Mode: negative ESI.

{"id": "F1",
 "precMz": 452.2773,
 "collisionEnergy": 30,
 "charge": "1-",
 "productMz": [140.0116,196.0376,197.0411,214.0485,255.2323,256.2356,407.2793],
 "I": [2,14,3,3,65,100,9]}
[M-H]- of LPE 16:0, C21H44NO7P (rule-based lipid annotation). Branching and the place of the chain on the backbone are not determined. RT 5.6 min.
Fragment ions: 255.2323 = C16H31O2-; 196.0376 = C5H11NO5P-

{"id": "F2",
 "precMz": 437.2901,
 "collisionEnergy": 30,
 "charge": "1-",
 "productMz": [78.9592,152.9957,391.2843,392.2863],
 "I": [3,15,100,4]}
Composition C25H41O6-; not identified further. Class: Steroids and steroid derivatives. Confidence 1.00. RT 5.6 min.
Fragment ions: 391.2843 = C24H39O4- (loss of CH2O2)

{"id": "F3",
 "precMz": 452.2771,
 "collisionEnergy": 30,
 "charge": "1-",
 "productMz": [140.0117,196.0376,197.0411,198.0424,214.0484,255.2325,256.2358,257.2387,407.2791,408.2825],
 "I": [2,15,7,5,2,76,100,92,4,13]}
Level 3: LPE 16:0 | C21H44NO7P | [M-H]-. RT 5.6 min.
Fragment ions: 255.2325 = C16H31O2-; 196.0376 = C5H11NO5P-

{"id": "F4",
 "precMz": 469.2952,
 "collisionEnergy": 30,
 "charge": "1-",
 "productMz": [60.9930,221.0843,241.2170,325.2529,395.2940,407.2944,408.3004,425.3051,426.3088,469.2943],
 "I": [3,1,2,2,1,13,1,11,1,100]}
Composition C29H41O5-; not identified further. Confidence 1.00. RT 5.7 min.
Fragment ions: 469.2943 = C29H41O5- precursor; 425.3051 = C28H41O3- (loss of CO2); 407.2944 = C28H39O2- (loss of CH2O3); 395.2940 = C27H39O2- (loss of C2H2O3); 325.2529 = C23H33O-; 241.2170 = C15H29O2-; 60.9930 = CHO3-

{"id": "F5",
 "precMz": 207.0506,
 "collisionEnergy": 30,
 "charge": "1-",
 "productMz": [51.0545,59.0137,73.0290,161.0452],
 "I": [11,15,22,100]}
Composition C7H11O7-; not identified further. Confidence 1.00. RT 5.7 min.
Fragment ions: 161.0452 = C6H9O5- (loss of CH2O2); 73.0290 = C3H5O2-; 59.0137 = C2H3O2-

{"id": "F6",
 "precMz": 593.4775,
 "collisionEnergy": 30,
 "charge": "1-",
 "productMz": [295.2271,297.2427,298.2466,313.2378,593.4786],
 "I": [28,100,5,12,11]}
Composition C36H65O6-; not identified further. Class: Fatty Acyls. Confidence 1.00. RT 5.7 min.
Fragment ions: 593.4786 = C36H65O6- precursor; 313.2378 = C18H33O4-; 297.2427 = C18H33O3-; 295.2271 = C18H31O3-

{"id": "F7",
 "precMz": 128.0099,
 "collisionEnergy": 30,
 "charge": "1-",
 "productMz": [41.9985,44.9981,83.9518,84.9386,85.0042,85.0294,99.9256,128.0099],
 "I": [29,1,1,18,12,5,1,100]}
Composition C3H2N3O3-; not identified further. Confidence 1.00. RT 5.7 min.
Fragment ions: 128.0099 = C3H2N3O3- precursor; 85.0042 = C2HN2O2- (loss of HNCO); 41.9985 = CNO- (loss of C2H2N2O2)

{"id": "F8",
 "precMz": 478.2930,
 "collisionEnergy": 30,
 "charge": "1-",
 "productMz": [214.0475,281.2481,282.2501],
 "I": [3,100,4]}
Fragments are those of a lysophosphatidylethanolamine. Mass fits LPE 18:1, C23H46NO7P, as [M-H]-. The chain is known only by its carbons and double bonds. RT 5.7 min.
Fragment ions: 281.2481 = C18H33O2-

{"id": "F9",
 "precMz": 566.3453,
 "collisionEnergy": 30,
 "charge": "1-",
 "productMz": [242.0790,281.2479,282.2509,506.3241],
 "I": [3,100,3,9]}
Level 3: LPC 18:1 | C26H52NO7P | [M+HCOO]-. The chain is known only by its carbons and double bonds. RT 5.7 min.
Fragment ions: 506.3241 = C25H49NO7P- (loss of C2H4O2); 281.2479 = C18H33O2-

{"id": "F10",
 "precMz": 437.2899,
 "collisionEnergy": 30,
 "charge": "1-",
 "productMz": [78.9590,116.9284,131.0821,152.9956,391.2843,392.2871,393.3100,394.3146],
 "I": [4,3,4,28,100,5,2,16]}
Composition C25H41O6-; not identified further. Another ion of the same compound would help confirm this. Confidence 0.92. RT 5.7 min.
Fragment ions: 391.2843 = C24H39O4- (loss of CH2O2)

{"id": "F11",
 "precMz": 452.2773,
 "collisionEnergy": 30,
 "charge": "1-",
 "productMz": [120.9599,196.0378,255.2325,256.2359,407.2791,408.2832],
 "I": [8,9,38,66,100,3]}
No annotation. RT 5.7 min.

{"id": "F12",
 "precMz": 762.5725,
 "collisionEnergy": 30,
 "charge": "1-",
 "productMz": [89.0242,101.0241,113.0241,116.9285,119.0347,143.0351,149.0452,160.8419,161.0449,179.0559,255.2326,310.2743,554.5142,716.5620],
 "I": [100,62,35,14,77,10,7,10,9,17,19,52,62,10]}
Ion C41H80NO11-, likely [M+HCOO]- of C40H79NO9; structure open. Confidence 0.97. RT 5.7 min.
Fragment ions: 554.5142 = C34H68NO4-; 310.2743 = C19H36NO2-; 255.2326 = C16H31O2-; 179.0559 = C6H11O6-; 161.0449 = C6H9O5-; 149.0452 = C5H9O5-; 143.0351 = C6H7O4-; 119.0347 = C4H7O4-; 113.0241 = C5H5O3-; 101.0241 = C4H5O3-; 89.0242 = C3H5O3-

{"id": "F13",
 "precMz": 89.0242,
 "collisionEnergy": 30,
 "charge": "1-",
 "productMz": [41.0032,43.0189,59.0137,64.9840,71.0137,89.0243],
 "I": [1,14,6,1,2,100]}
Composition C3H5O3-; not identified further. Possibly formed in the source. Confidence 1.00. RT 5.8 min.
Fragment ions: 89.0243 = C3H5O3- precursor; 71.0137 = C3H3O2- (loss of H2O); 59.0137 = C2H3O2- (loss of CH2O); 43.0189 = C2H3O- (loss of CH2O2); 41.0032 = C2HO- (loss of CH4O2)

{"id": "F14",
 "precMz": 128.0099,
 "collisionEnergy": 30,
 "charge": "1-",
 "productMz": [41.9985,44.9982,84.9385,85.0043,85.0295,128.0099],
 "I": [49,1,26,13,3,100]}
Composition C3H2N3O3-; not identified further. Confidence 1.00. RT 5.8 min.
Fragment ions: 128.0099 = C3H2N3O3- precursor; 85.0043 = C2HN2O2- (loss of HNCO); 41.9985 = CNO- (loss of C2H2N2O2)

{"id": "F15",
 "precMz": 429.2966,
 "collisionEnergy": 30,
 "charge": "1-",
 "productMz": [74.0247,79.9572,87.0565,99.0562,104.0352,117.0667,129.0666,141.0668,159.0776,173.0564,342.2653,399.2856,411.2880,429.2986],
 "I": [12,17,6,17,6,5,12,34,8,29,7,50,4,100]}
Ion C22H41N2O6-, likely [M-H]- of C22H42N2O6; structure open. Class: Carboxylic acids and derivatives. Confidence 0.99. RT 5.8 min.
Fragment ions: 429.2986 = C22H41N2O6- precursor; 399.2856 = C21H39N2O5- (loss of CH2O); 342.2653 = C19H36NO4- (loss of C3H5NO2); 173.0564 = C6H9N2O4-; 159.0776 = C6H11N2O3-; 141.0668 = C6H9N2O2-; 129.0666 = C5H9N2O2-; 117.0667 = C4H9N2O2-; 104.0352 = C3H6NO3-; 99.0562 = C4H7N2O-; 87.0565 = C3H7N2O-; 74.0247 = C2H4NO2-
Structure candidates for C22H42N2O6 [M-H]-, most likely first: N-3-hydroxy-13-methyl-hexadecanoyl glycyl-serine, CC(C)CCCCCCCCCCCC(O)CC(=O)NCC(=O)NC(CO)C(=O)O 0.24; CCCCCCCCCCCCCCC(O)CC(=O)NCC(=O)NC(CO)C(=O)O (in silico) 0.08; none of these 0.68

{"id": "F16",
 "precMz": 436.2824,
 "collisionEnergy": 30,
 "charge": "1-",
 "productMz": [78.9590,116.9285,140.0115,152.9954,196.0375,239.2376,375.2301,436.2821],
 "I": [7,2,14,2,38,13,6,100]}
Composition C21H43NO6P-; not identified further. Class: Glycerophospholipids. Confidence 1.00. RT 5.8 min.
Fragment ions: 436.2821 = C21H43NO6P- precursor; 375.2301 = C19H36O5P- (loss of C2H7NO); 239.2376 = C16H31O-; 196.0375 = C5H11NO5P-; 152.9954 = C3H6O5P-; 140.0115 = C2H7NO4P-; 78.9590 = O3P-

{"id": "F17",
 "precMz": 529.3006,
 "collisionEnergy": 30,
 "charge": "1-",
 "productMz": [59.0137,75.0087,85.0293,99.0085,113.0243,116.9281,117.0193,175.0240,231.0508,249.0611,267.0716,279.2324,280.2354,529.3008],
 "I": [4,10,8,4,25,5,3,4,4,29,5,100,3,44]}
Composition C27H45O10-; not identified further. Class: Fatty Acyls. Confidence 1.00. RT 5.8 min.
Fragment ions: 529.3008 = C27H45O10- precursor; 279.2324 = C18H31O2-; 267.0716 = C9H15O9-; 249.0611 = C9H13O8-; 175.0240 = C6H7O6-; 113.0243 = C5H5O3-; 99.0085 = C4H3O3-; 85.0293 = C4H5O2-; 75.0087 = C2H3O3-

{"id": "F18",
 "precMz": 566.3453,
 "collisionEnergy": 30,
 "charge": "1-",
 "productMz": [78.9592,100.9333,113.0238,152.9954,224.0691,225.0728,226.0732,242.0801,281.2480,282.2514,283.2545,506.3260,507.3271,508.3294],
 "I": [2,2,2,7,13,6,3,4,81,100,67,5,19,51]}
Fragments are those of a lysophosphatidylcholine. Mass fits LPC 18:1, C26H52NO7P, as [M+HCOO]-. RT 5.8 min.
Fragment ions: 281.2480 = C18H33O2-; 224.0691 = C7H15NO5P-; 152.9954 = C3H6O5P-

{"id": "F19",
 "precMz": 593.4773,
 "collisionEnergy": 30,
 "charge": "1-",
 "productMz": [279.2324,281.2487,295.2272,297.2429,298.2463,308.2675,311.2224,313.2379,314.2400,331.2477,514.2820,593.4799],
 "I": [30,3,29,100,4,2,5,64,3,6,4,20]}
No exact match. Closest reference: *OC(C=CCCCCCCCC)CCCCCCC(=O)O with * = one 18:1 acyl chain ([M-H]- 561.4888), shifted by +31.9898 (+O2). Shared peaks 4, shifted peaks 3. Ion C36H65O6-, neutral C36H66O6. Suggests two more oxygens. Treat the relationship as a lead only. RT 5.8 min.
Fragment ions: 593.4799 = C36H65O6- precursor; 331.2477 = C18H35O5-; 313.2379 = C18H33O4-; 311.2224 = C18H31O4-; 297.2429 = C18H33O3-; 281.2487 = C18H33O2-; 279.2324 = C18H31O2-

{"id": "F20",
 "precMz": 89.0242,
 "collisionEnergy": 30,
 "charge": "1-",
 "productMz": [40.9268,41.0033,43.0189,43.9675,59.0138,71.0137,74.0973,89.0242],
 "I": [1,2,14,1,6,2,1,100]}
Composition C3H5O3-; not identified further. Possibly formed in the source. Confidence 1.00. RT 5.8 min.
Fragment ions: 89.0242 = C3H5O3- precursor; 71.0137 = C3H3O2- (loss of H2O); 59.0138 = C2H3O2- (loss of CH2O); 43.0189 = C2H3O- (loss of CH2O2); 41.0033 = C2HO- (loss of CH4O2)

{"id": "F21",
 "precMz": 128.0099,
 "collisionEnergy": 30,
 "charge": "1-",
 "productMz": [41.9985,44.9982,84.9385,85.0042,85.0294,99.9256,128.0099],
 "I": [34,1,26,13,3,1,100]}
Composition C3H2N3O3-; not identified further. Confidence 1.00. RT 5.8 min.
Fragment ions: 128.0099 = C3H2N3O3- precursor; 85.0042 = C2HN2O2- (loss of HNCO); 41.9985 = CNO- (loss of C2H2N2O2)

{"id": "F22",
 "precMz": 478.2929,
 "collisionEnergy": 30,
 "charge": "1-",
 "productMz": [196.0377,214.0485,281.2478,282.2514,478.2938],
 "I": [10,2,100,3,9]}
LPE 18:1, C23H46NO7P, [M-H]-; lysophosphatidylethanolamine by its class-specific fragments. RT 5.8 min.
Fragment ions: 478.2938 = C23H45NO7P- precursor; 281.2478 = C18H33O2-; 196.0377 = C5H11NO5P-

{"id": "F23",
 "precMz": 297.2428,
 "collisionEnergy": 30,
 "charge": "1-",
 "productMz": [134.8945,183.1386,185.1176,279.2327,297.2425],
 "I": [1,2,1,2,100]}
Composition C18H33O3-; not identified further. Class: Fatty Acyls. Confidence 0.99. RT 5.8 min.
Fragment ions: 297.2425 = C18H33O3- precursor; 279.2327 = C18H31O2- (loss of H2O); 185.1176 = C10H17O3-; 183.1386 = C11H19O2-

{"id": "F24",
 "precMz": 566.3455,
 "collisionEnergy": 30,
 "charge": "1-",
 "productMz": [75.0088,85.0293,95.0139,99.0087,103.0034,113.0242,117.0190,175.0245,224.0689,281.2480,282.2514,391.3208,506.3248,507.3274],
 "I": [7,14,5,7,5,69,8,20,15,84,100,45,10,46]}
lysophosphatidylcholine; LPC 18:1; C26H52NO7P; [M+HCOO]-. The chain is known only by its carbons and double bonds. RT 5.9 min.
Fragment ions: 506.3248 = C25H49NO7P- (loss of C2H4O2); 391.3208 = C25H43O3-; 281.2480 = C18H33O2-; 224.0689 = C7H15NO5P-; 175.0245 = C6H7O6-; 117.0190 = C4H5O4-; 113.0242 = C5H5O3-; 103.0034 = C3H3O4-; 99.0087 = C4H3O3-; 95.0139 = C5H3O2-; 85.0293 = C4H5O2-; 75.0088 = C2H3O3-

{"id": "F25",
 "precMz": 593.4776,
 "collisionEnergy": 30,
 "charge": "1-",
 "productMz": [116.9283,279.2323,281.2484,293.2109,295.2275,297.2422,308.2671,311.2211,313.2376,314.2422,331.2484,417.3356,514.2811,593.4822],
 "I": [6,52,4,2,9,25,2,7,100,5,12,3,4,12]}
Composition C36H65O6-; not identified further. Class: Fatty Acyls. Confidence 1.00. RT 5.9 min.
Fragment ions: 593.4822 = C36H65O6- precursor; 331.2484 = C18H35O5-; 313.2376 = C18H33O4-; 297.2422 = C18H33O3-; 295.2275 = C18H31O3-; 279.2323 = C18H31O2-

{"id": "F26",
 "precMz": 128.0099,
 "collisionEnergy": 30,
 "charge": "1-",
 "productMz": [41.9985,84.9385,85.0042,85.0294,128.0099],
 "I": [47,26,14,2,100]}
Composition C3H2N3O3-; not identified further. Confidence 1.00. RT 5.9 min.
Fragment ions: 128.0099 = C3H2N3O3- precursor; 85.0042 = C2HN2O2- (loss of HNCO); 41.9985 = CNO- (loss of C2H2N2O2)

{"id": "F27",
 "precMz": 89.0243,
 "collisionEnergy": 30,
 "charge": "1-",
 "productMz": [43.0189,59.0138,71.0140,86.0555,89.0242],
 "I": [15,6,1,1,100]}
Composition C3H5O3-; not identified further. Confidence 1.00. RT 5.9 min.
Fragment ions: 89.0242 = C3H5O3- precursor; 71.0140 = C3H3O2- (loss of H2O); 59.0138 = C2H3O2- (loss of CH2O); 43.0189 = C2H3O- (loss of CH2O2)

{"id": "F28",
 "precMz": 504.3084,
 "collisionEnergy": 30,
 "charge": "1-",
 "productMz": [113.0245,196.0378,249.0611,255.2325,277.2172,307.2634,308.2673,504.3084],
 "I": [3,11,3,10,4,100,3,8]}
Fragments are those of a lysophosphatidylethanolamine. Mass fits LPE 20:2, C25H48NO7P, as [M-H]-. RT 5.9 min.
Fragment ions: 504.3084 = C25H47NO7P- precursor; 307.2634 = C20H35O2-; 255.2325 = C16H31O2-; 196.0378 = C5H11NO5P-

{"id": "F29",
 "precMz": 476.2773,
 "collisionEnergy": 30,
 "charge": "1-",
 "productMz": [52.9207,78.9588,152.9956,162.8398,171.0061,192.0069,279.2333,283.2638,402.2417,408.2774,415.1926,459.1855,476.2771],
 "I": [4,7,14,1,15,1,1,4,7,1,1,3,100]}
Composition C23H43NO7P-; not identified further. Class: Glycerophospholipids. Confidence 0.91. RT 5.9 min.
Fragment ions: 476.2771 = C23H43NO7P- precursor; 402.2417 = C20H37NO5P- (loss of C3H6O2); 283.2638 = C18H35O2-; 279.2333 = C18H31O2-; 192.0069 = C5H7NO5P-; 171.0061 = C3H8O6P-; 152.9956 = C3H6O5P-; 78.9588 = O3P-

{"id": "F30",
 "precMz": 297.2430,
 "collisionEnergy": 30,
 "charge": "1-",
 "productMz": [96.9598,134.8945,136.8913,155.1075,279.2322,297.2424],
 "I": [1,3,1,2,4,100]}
Composition C18H33O3-; not identified further. Class: Fatty Acyls. Confidence 1.00. RT 5.9 min.
Fragment ions: 297.2424 = C18H33O3- precursor; 279.2322 = C18H31O2- (loss of H2O); 155.1075 = C9H15O2-

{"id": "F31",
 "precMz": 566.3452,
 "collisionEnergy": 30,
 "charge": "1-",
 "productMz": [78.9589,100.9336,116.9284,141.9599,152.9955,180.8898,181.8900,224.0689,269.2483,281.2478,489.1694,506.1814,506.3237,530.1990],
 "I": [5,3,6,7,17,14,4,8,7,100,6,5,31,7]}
Fragments are those of a lysophosphatidylcholine. Mass fits LPC 18:1, C26H52NO7P, as [M+HCOO]-. The chain is known only by its carbons and double bonds. RT 5.9 min.
Fragment ions: 506.3237 = C25H49NO7P- (loss of C2H4O2); 281.2478 = C18H33O2-; 269.2483 = C17H33O2-; 224.0689 = C7H15NO5P-; 152.9955 = C3H6O5P-; 78.9589 = O3P-

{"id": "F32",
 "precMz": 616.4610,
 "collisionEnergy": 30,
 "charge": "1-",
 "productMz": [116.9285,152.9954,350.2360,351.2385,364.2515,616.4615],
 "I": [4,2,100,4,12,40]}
Ion C34H66NO6S-, likely [M-H]- of C34H67NO6S; structure open. Class: Fatty Acyls. Confidence 0.91. RT 5.9 min.
Fragment ions: 616.4615 = C34H66NO6S- precursor; 364.2515 = C18H38NO4S-; 350.2360 = C17H36NO4S-

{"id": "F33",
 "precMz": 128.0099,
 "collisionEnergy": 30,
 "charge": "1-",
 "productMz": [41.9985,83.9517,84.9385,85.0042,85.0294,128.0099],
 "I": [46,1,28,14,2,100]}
Composition C3H2N3O3-; not identified further. Confidence 1.00. RT 6.0 min.
Fragment ions: 128.0099 = C3H2N3O3- precursor; 85.0042 = C2HN2O2- (loss of HNCO); 41.9985 = CNO- (loss of C2H2N2O2)

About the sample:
Organism: Mus musculus
Acquired on: Thermo Orbitrap Exploris 120
Study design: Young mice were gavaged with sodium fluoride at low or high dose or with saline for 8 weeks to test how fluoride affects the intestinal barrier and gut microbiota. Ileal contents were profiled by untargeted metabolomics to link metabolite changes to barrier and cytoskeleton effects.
This injection: treatment: saline control (gavage); time: 8 weeks; dose: 0 mg/kg; strain: C57BL/6J; material: ileal contents; extract: 80% methanol-water
Study: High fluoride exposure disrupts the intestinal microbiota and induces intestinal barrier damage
